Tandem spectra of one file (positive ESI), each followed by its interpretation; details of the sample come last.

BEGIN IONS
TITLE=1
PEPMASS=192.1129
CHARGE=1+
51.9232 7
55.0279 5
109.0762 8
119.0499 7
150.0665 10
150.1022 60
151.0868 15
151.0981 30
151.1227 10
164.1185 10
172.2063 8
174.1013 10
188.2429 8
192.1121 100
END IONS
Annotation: Composition C10H14N3O+; not identified further. (p = 0.98). Elutes at 11.1 min.
Fragment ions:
192.1121 C10H14N3O+ precursor
164.1185 C9H14N3+ (loss of CO)
151.0868 C8H11N2O+ (loss of C2H3N)
150.1022 C8H12N3+ (loss of C2H2O)
150.0665 C7H8N3O+ (loss of C3H6)
119.0499 C8H7O+ (loss of C2H7N3)
109.0762 C6H9N2+ (loss of C4H5NO)

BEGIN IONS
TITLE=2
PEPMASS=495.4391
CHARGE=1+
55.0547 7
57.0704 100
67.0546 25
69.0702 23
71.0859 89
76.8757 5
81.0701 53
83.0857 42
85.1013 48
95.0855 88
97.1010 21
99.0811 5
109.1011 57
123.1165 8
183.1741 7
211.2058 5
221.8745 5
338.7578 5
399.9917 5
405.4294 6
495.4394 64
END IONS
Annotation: Ion C31H59O4+, likely [M+H-H2O]+ of C31H60O5; structure open. Likely class: Glycerolipids. (p = 1.00). Elutes at 11.1 min.
Fragment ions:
495.4394 C31H59O4+ precursor
211.2058 C14H27O+
183.1741 C12H23O+
123.1165 C9H15+
109.1011 C8H13+
99.0811 C6H11O+
97.1010 C7H13+
95.0855 C7H11+
85.1013 C6H13+
83.0857 C6H11+
81.0701 C6H9+
71.0859 C5H11+
69.0702 C5H9+
67.0546 C5H7+
57.0704 C4H9+
55.0547 C4H7+

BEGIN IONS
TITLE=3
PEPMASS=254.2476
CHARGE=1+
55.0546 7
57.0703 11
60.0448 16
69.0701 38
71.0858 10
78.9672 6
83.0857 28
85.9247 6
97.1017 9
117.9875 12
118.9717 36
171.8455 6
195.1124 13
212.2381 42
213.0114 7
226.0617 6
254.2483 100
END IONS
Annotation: Composition C16H32NO+; not identified further. (p = 0.98). Elutes at 11.3 min.
Fragment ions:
254.2483 C16H32NO+ precursor
212.2381 C14H30N+ (loss of C2H2O)
97.1017 C7H13+
83.0857 C6H11+
71.0858 C5H11+
69.0701 C5H9+
60.0448 C2H6NO+
57.0703 C4H9+
55.0546 C4H7+
Chance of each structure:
24% N-(3-hydroxytetradecan-2-yl)acetamide, CCCCCCCCCCCC(O)C(C)NC(C)=O as [M+H-H2O]+
15% N-[(Z)-tetradec-9-enyl]acetamide, CCCCC=CCCCCCCCCNC(C)=O as [M+H]+
61% other

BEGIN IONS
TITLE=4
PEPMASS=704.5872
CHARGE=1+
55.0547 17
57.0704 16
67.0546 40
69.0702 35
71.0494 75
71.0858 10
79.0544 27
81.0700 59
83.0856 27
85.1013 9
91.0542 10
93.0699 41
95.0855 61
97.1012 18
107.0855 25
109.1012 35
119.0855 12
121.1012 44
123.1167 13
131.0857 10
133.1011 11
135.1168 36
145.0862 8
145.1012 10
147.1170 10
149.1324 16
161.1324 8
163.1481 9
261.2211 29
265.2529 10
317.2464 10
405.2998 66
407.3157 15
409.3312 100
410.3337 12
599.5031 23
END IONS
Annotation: Ion C43H78NO6+, likely [M+NH4]+ of C43H74O6; structure open. Likely class: Glycerolipids. (p = 0.98). Elutes at 11.4 min.
Fragment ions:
599.5031 C39H67O4+
409.3312 C25H45O4+
407.3157 C25H43O4+
405.2998 C25H41O4+
317.2464 C21H33O2+
265.2529 C18H33O+
261.2211 C18H29O+
163.1481 C12H19+
161.1324 C12H17+
149.1324 C11H17+
147.1170 C11H15+
145.1012 C11H13+
145.0862 C7H13O3+
135.1168 C10H15+
133.1011 C10H13+
131.0857 C10H11+
123.1167 C9H15+
121.1012 C9H13+
119.0855 C9H11+
109.1012 C8H13+
107.0855 C8H11+
97.1012 C7H13+
95.0855 C7H11+
93.0699 C7H9+
91.0542 C7H7+
85.1013 C6H13+
83.0856 C6H11+
81.0700 C6H9+
79.0544 C6H7+
71.0858 C5H11+
71.0494 C4H7O+
69.0702 C5H9+
67.0546 C5H7+
57.0704 C4H9+
55.0547 C4H7+

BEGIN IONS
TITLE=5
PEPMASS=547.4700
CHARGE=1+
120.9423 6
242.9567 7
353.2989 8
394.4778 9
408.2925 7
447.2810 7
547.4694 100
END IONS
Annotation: No annotation. Elutes at 11.5 min.

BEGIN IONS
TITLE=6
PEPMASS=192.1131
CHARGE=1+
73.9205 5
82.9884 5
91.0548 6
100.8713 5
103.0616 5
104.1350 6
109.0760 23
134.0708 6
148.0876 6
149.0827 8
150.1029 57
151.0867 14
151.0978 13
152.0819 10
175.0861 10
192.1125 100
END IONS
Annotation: Composition C10H14N3O+; not identified further. (p = 0.98). Elutes at 11.6 min.
Fragment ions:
192.1125 C10H14N3O+ precursor
175.0861 C10H11N2O+ (loss of NH3)
152.0819 C7H10N3O+ (loss of C3H4)
151.0867 C8H11N2O+ (loss of C2H3N)
150.1029 C8H12N3+ (loss of C2H2O)
149.0827 C9H11NO+•
148.0876 C8H10N3+ (loss of C2H4O)
134.0708 C7H8N3+ (loss of C3H6O)
109.0760 C6H9N2+ (loss of C4H5NO)
91.0548 C7H7+

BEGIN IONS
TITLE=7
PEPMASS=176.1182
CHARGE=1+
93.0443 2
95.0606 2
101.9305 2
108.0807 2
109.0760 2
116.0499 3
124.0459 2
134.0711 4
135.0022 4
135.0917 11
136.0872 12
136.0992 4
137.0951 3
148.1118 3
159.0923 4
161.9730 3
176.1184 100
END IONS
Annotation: Composition C10H14N3+; not identified further. (p = 0.99). Elutes at 11.7 min.
Fragment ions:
176.1184 C10H14N3+ precursor
159.0923 C10H11N2+ (loss of NH3)
136.0992 C8H12N2+•
136.0872 C7H10N3+ (loss of C3H4)
135.0917 C8H11N2+ (loss of C2H3N)
134.0711 C7H8N3+ (loss of C3H6)
116.0499 C8H6N+ (loss of C2H8N2)
109.0760 C6H9N2+ (loss of C4H5N)
108.0807 C7H10N+ (loss of C3H4N2)
95.0606 C5H7N2+ (loss of C5H7N)
93.0443 C5H5N2+ (loss of C5H9N)

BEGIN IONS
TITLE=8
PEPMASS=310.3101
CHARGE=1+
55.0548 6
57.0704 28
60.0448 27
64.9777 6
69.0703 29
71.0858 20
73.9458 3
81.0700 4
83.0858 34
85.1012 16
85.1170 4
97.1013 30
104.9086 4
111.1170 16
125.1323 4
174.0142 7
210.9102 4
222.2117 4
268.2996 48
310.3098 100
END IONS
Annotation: Composition C20H40NO+; not identified further. (p = 1.00). Elutes at 11.7 min.
Fragment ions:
310.3098 C20H40NO+ precursor
268.2996 C18H38N+ (loss of C2H2O)
125.1323 C9H17+
111.1170 C8H15+
97.1013 C7H13+
85.1012 C6H13+
83.0858 C6H11+
81.0700 C6H9+
71.0858 C5H11+
69.0703 C5H9+
60.0448 C2H6NO+
57.0704 C4H9+
55.0548 C4H7+
Chance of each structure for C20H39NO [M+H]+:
30% N-[(Z)-octadec-9-enyl]acetamide, CCCCCCCCC=CCCCCCCCCNC(C)=O
70% other

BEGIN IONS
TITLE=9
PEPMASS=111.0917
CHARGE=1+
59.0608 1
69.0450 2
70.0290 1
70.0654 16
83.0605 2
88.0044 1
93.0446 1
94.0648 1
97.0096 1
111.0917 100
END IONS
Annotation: Composition C6H11N2+; not identified further. (p = 1.00). Elutes at 11.8 min.
Fragment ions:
111.0917 C6H11N2+ precursor
94.0648 C6H8N+ (loss of NH3)
83.0605 C4H7N2+ (loss of C2H4)
70.0654 C4H8N+ (loss of C2H3N)
69.0450 C3H5N2+ (loss of C3H6)

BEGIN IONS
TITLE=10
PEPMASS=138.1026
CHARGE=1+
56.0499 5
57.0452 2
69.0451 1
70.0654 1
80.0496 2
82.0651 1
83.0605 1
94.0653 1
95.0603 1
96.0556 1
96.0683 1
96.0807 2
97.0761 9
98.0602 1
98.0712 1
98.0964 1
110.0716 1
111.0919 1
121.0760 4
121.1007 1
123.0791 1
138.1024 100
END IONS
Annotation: Composition C7H12N3+; not identified further. (p = 1.00). Elutes at 11.8 min.
Fragment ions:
138.1024 C7H12N3+ precursor
121.0760 C7H9N2+ (loss of NH3)
111.0919 C6H11N2+ (loss of HCN)
110.0716 C5H8N3+ (loss of C2H4)
98.0964 C6H12N+ (loss of CN2)
98.0712 C4H8N3+ (loss of C3H4)
97.0761 C5H9N2+ (loss of C2H3N)
96.0807 C6H10N+ (loss of CH2N2)
96.0556 C4H6N3+ (loss of C3H6)
95.0603 C5H7N2+ (loss of C2H5N)
94.0653 C6H8N+ (loss of CH4N2)
83.0605 C4H7N2+ (loss of C3H5N)
82.0651 C5H8N+ (loss of C2H4N2)
80.0496 C5H6N+ (loss of C2H6N2)
70.0654 C4H8N+ (loss of C3H4N2)
69.0451 C3H5N2+ (loss of C4H7N)
57.0452 C2H5N2+ (loss of C5H7N)
56.0499 C3H6N+ (loss of C4H6N2)

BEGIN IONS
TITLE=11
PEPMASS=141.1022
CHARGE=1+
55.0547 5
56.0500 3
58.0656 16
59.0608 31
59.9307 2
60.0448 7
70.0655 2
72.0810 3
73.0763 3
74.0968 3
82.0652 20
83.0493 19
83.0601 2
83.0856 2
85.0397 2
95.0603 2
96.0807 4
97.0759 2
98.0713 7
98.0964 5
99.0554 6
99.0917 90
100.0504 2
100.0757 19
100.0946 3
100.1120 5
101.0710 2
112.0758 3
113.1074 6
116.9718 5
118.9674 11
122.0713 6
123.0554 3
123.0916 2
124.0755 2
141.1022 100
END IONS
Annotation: Composition C7H13N2O+; not identified further. (p = 1.00). Elutes at 11.8 min.
Fragment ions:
141.1022 C7H13N2O+ precursor
113.1074 C6H13N2+ (loss of CO)
100.0757 C5H10NO+ (loss of C2H3N)
99.0917 C5H11N2+ (loss of C2H2O)
99.0554 C4H7N2O+ (loss of C3H6)
98.0964 C6H12N+ (loss of HNCO)
96.0807 C6H10N+ (loss of CH3NO)
83.0493 C5H7O+ (loss of C2H6N2)
82.0652 C5H8N+ (loss of C2H5NO)
60.0448 C2H6NO+ (loss of C5H7N)
59.0608 C2H7N2+ (loss of C5H6O)
58.0656 C3H8N+ (loss of C4H5NO)
55.0547 C4H7+ (loss of C3H6N2O)

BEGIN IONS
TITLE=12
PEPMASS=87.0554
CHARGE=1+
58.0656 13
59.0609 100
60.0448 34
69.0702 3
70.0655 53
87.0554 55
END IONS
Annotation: Ion C3H7N2O+, likely [M+H]+ of C3H6N2O; structure open. Likely class: Carboxylic acids and derivatives. (p = 0.95). Elutes at 11.8 min.
Fragment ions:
87.0554 C3H7N2O+ precursor
60.0448 C2H6NO+ (loss of HCN)
59.0609 C2H7N2+ (loss of CO)
Chance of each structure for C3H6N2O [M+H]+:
20% N-methanimidoyl-N-methylformamide, CN(C=N)C=O
7% 3-aminoazetidin-2-one, NC1CNC1=O
5% N-(methyliminomethyl)formamide, CN=CNC=O
68% other

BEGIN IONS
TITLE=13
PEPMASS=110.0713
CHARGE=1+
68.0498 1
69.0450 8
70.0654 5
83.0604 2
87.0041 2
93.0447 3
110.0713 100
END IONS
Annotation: Composition C5H8N3+; not identified further. (p = 1.00). Elutes at 11.8 min.
Fragment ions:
110.0713 C5H8N3+ precursor
93.0447 C5H5N2+ (loss of NH3)
83.0604 C4H7N2+ (loss of HCN)
70.0654 C4H8N+ (loss of CN2)
69.0450 C3H5N2+ (loss of C2H3N)
68.0498 C4H6N+ (loss of CH2N2)

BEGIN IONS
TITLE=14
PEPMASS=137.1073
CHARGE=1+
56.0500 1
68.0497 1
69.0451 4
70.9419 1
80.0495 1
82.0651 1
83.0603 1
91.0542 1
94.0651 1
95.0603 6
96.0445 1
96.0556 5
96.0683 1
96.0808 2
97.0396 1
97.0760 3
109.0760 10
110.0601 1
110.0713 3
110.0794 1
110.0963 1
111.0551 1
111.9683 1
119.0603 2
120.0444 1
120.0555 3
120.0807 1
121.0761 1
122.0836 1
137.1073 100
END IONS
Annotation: Composition C8H13N2+; not identified further. (p = 0.98). Elutes at 11.8 min.
Fragment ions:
137.1073 C8H13N2+ precursor
121.0761 C7H9N2+ (loss of CH4)
120.0807 C8H10N+ (loss of NH3)
110.0963 C7H12N+ (loss of HCN)
109.0760 C6H9N2+ (loss of C2H4)
97.0760 C5H9N2+ (loss of C3H4)
96.0808 C6H10N+ (loss of C2H3N)
95.0603 C5H7N2+ (loss of C3H6)
94.0651 C6H8N+ (loss of C2H5N)
91.0542 C7H7+ (loss of CH6N2)
83.0603 C4H7N2+ (loss of C4H6)
82.0651 C5H8N+ (loss of C3H5N)
80.0495 C5H6N+ (loss of C3H7N)
69.0451 C3H5N2+ (loss of C5H8)
68.0497 C4H6N+ (loss of C4H7N)
56.0500 C3H6N+ (loss of C5H7N)
Chance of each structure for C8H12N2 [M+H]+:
14% 2-ethyl-3,5-dimethylpyrazine, CCc1ncc(C)nc1C
6% 2,3,5,6-Tetramethylpyrazine, Cc1nc(C)c(C)nc1C
6% 3-Ethyl-2,5-dimethylpyrazine, CCc1nc(C)cnc1C
4% 2-Isopropyl-5-methylpyrazine, Cc1cnc(C(C)C)cn1
3% 5-Ethyl-2,3-dimethylpyrazine, CCc1cnc(C)c(C)n1
67% other

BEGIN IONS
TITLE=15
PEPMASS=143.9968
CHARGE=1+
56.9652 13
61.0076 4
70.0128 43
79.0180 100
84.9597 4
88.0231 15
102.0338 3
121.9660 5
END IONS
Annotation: Not annotated. Elutes at 12.0 min.

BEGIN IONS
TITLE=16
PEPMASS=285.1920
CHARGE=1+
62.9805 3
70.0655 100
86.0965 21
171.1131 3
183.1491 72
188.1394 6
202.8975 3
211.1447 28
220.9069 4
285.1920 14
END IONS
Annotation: Neutral formula C13H24N4O3 ([M+H]+); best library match Melanostatin, SMILES CC(C)CC(NC(=O)C1CCCN1)C(=O)NCC(N)=O. Regioisomers cannot be ruled out by MS2. Belongs to Organic acids and derivatives > Carboxylic acids and derivatives. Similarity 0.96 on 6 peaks. Elutes at 12.2 min.
Fragment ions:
285.1920 C13H25N4O3+ precursor
211.1447 C11H19N2O2+ (loss of C2H6N2O)
188.1394 C8H18N3O2+ (loss of C5H7NO)
183.1491 C10H19N2O+
171.1131 C8H15N2O2+
86.0965 C5H12N+
70.0655 C4H8N+

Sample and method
Organism: Escherichia coli
Mass spectrometer: Q Exactive
Preparation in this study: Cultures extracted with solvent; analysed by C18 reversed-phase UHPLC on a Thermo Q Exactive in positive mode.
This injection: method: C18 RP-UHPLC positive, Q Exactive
Study: cheese cultures - Jan 2018
Tags: cheese, bacteria, fungi, untargeted
